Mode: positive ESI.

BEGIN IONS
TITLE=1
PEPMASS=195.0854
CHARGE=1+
73.029 3 C3H5O2+
83.022 56
87.044 2
89.060 16 C4H9O2+
92.047 14 C4H7NNa+
133.086 4
135.044 3
152.080 4 C5H11N3NaO+ loss of HNCO
172.992 2
178.060 2
178.086 2
195.086 100 C6H12N4NaO2+ (precursor)
END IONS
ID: Likely formula C6H12N4O2 ([M+Na]+, ion C6H12N4NaO2+). Confidence 0.96. Elutes at 0.4 min.
Candidates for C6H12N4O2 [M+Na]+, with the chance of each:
1-(carbamoylamino)but-1-enylurea, CCC=C(NC(N)=O)NC(N)=O, p=0.15
NC(=O)NC1CCCN1C(N)=O (in silico), p=0.13
Crotonylidene diurea, CC1CC(NC(N)=O)NC(=O)N1, p=0.05
[1-(carbamoylamino)cyclobutyl]urea, NC(=O)NC1(NC(N)=O)CCC1, p=0.05
not listed, p=0.62

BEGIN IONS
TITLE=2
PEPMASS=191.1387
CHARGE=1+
56.965 12
60.045 11 C2H6NO+
67.054 12 C5H7+
69.034 9 C4H5O+
71.049 11 C4H7O+
83.049 8 C5H7O+
84.044 10 C4H6NO+
84.081 21 C5H10N+
85.029 9 C4H5O2+
85.065 33 C5H9O+
86.060 100 C4H8NO+
87.044 8 C4H7O2+
95.049 11 C6H7O+ loss of C2H12N2O2
97.065 25 C6H9O+ loss of C2H10N2O2
99.044 11 C5H7O2+ loss of C3H12N2O
101.060 9 C5H9O2+ loss of C3H10N2O
102.091 35 C5H12NO+ loss of C3H7NO2
105.934 9
105.963 13
111.081 21 C7H11O+ loss of CH8N2O2
128.053 9
128.071 19 C6H10NO2+ loss of C2H9NO
128.107 9 C7H14NO+ loss of CH5NO2
128.951 24
129.055 13
133.966 9
139.039 23
139.075 84
144.102 71 C7H14NO2+ loss of CH5NO
146.081 30 C6H12NO3+ loss of C2H7N
146.962 15
148.097 14 C6H14NO3+ loss of C2H5N
151.977 15
157.050 10
157.086 71
173.012 57
END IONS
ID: Likely formula C8H15NO3 ([M+NH4]+, ion C8H19N2O3+). Confidence 0.94. Elutes at 0.5 min.

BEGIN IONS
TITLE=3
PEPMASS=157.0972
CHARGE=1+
55.018 4 C3H3O+
55.055 4 C4H7+
56.965 4
61.040 5
67.055 4
69.034 3
69.070 9 C5H9+ loss of C2H4N2O2
70.065 5 C4H8N+ loss of C3H5NO2
71.050 4 C4H7O+ loss of C3H6N2O
78.997 4
83.049 5 C5H7O+ loss of C2H6N2O
83.086 4
93.070 5
94.065 5 C6H8N+ loss of CH5NO2
96.044 6 C5H6NO+ loss of C2H7NO
96.081 5 C6H10N+ loss of CH3NO2
97.008 13
97.028 11 C5H5O2+ loss of C2H8N2
97.065 100 C6H9O+ loss of CH4N2O
98.060 6 C5H8NO+ loss of C2H5NO
98.068 8
99.044 6 C5H7O2+ loss of C2H6N2
106.992 25
111.044 3
111.055 4
111.080 23
114.055 6 C5H8NO2+ loss of C2H5N
114.091 3
115.075 5 C6H11O2+ loss of CH2N2
122.060 12 C7H8NO+ loss of H2O + NH3
125.003 45
125.023 9
139.075 19
139.087 32 C7H11N2O+ loss of H2O
140.070 17 C7H10NO2+ loss of NH3
157.097 25 C7H13N2O2+ (precursor)
END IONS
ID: The ion is C7H13N2O2+. Confidence 0.98. Elutes at 0.5 min.
Candidates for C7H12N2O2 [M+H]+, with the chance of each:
N-[2-(hydroxyimino)-6-methylcyclohexylidene]hydroxylamine, CC1CCCC(=NO)C1=NO, p=0.14
ectylurea, CC=C(CC)C(=O)NC(N)=O, p=0.14
N-(2-hydroxyimino-4-methylcyclohexylidene)hydroxylamine, CC1CCC(=NO)C(=NO)C1, p=0.10
not listed, p=0.62

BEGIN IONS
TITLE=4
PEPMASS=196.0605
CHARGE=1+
73.029 5 C3H5O2+
89.060 18
120.044 15 C7H6NO+ loss of C2H4O3
121.028 100 C7H5O2+ loss of C2H5NO2
122.032 8
133.086 4
END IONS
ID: Likely formula C9H9NO4 ([M+H]+, ion C9H10NO4+). Likely class: Benzene and substituted derivatives. Confidence 0.94. Elutes at 0.8 min.
Candidates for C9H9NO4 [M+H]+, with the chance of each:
Salicyluric acid, O=C(O)CNC(=O)c1ccccc1O, p=0.09
4-Hydroxyhippuric acid, O=C(O)CNC(=O)c1ccc(O)cc1, p=0.05
m-Hydroxyhippuric acid, O=C(O)CNC(=O)c1cccc(O)c1, p=0.04
not listed, p=0.82

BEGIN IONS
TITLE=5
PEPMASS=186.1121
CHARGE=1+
55.018 5 C3H3O+
55.935 10
79.054 8 C6H7+
81.070 21 C6H9+
83.086 10 C6H11+
84.045 8 C4H6NO+
84.081 7 C5H10N+
84.960 25
85.029 9 C4H5O2+
88.022 6
95.086 13 C7H11+ loss of C2H5NO3
97.065 8 C6H9O+ loss of C3H7NO2
98.097 8 C6H12N+ loss of C3H4O3
99.081 13 C6H11O+ loss of C3H5NO2
105.935 6
109.065 54 C7H9O+ loss of C2H7NO2
121.065 13 C8H9O+ loss of CH7NO2
123.080 26 C8H11O+ loss of CH5NO2
123.945 7
125.060 9 C7H9O2+ loss of C2H7NO
125.107 11
126.055 15 C6H8NO2+ loss of C3H8O
126.091 100 C7H12NO+ loss of C2H4O2
127.075 17 C7H11O2+ loss of C2H5NO
127.095 8
128.951 5
139.075 7 C8H11O2+ loss of CH5NO
141.091 57 C8H13O2+ loss of CH3NO
144.102 6 C7H14NO2+ loss of C2H2O
149.060 6
151.076 11 C9H11O2+ loss of H2O + NH3
163.940 12
168.102 22 C9H14NO2+ loss of H2O
169.086 21 C9H13O3+ loss of NH3
181.951 7
186.112 19 C9H16NO3+ (precursor)
END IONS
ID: The ion is C9H16NO3+. Confidence 0.98. Elutes at 0.8 min.

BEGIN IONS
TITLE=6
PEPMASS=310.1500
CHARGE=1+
73.029 21 C3H5O2+
81.070 100 C6H9+
82.073 9
85.029 6 C4H5O2+
89.060 31 C4H9O2+
99.081 67 C6H11O+
133.086 17 C6H13O3+
141.018 76 C6H5O4+
159.029 28 C6H7O5+
257.101 5 C12H17O6+ loss of 2 H2O + NH3
275.114 9 C12H19O7+ loss of H2O + NH3
END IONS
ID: Likely formula C12H20O8 ([M+NH4]+, ion C12H24NO8+). Confidence 0.97. Elutes at 1.1 min.
Candidates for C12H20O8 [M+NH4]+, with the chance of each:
O=C(O)C1OC(OC2CCCCC2O)C(O)C(O)C1O, p=0.10
O=C(O)C1OC(OC2CCC(O)CC2)C(O)C(O)C1O (in silico), p=0.04
not listed, p=0.86

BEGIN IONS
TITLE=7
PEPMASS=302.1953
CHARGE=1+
60.081 7 C3H10N+
81.070 27 C6H9+
85.029 100 C4H5O2+
86.032 5
89.023 4 C3H5O3+
95.086 42 C7H11+
97.065 5 C6H9O+
107.049 4
123.044 6 C7H7O2+
123.080 23 C8H11O+
137.060 10 C8H9O2+
139.039 6 C7H7O3+
141.091 15 C8H13O2+
144.102 4 C7H14NO2+
151.039 16 C8H7O3+
167.070 5
181.086 4
225.112 12 C12H17O4+ loss of C3H11NO
243.123 14 C12H19O5+ loss of C3H9N
257.069 5
302.195 67 C15H28NO5+ (precursor)
END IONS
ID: acylcarnitine; CAR 8:1;O; C15H27NO5; [M+H]+. Elutes at 1.5 min.

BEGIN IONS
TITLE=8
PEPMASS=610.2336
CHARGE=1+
85.065 4 C5H9O+
119.085 4 C9H11+
126.022 100 C2H8NO3S+
140.069 14
208.064 26 C7H14NO4S+
209.132 19 C16H17+
223.148 11 C17H19+
225.128 4 C16H17O+
227.143 9 C16H19O+
235.148 14 C18H19+
247.149 9 C19H19+
250.171 4
253.158 9 C18H21O+
265.114 13
303.211 14 C23H27+
315.210 27 C24H27+
316.214 9
321.221 32 C23H29O+
322.225 9
331.206 5 C24H27O+
332.207 8
333.221 67 C24H29O+
334.224 21
339.231 8 C23H31O2+
350.220 4
351.232 24 C24H31O2+
352.237 9
446.238 18
458.237 41
459.237 13
464.246 31
465.251 8
476.247 38
477.248 10
494.256 21
495.258 9
END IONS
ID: Likely formula C26H43NO11S2 ([M+H]+, ion C26H44NO11S2+). Likely class: Steroids and steroid derivatives. Confidence 0.92. Elutes at 1.6 min.

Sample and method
Organism or sample type: Homo sapiens
Acquired on: Q Exactive
Extract: ethanol-water (9:1)
Time: day 4
Material: feces
Method: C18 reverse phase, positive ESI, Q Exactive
Tags: SEED, untargeted metabolomics, fecal
MassIVE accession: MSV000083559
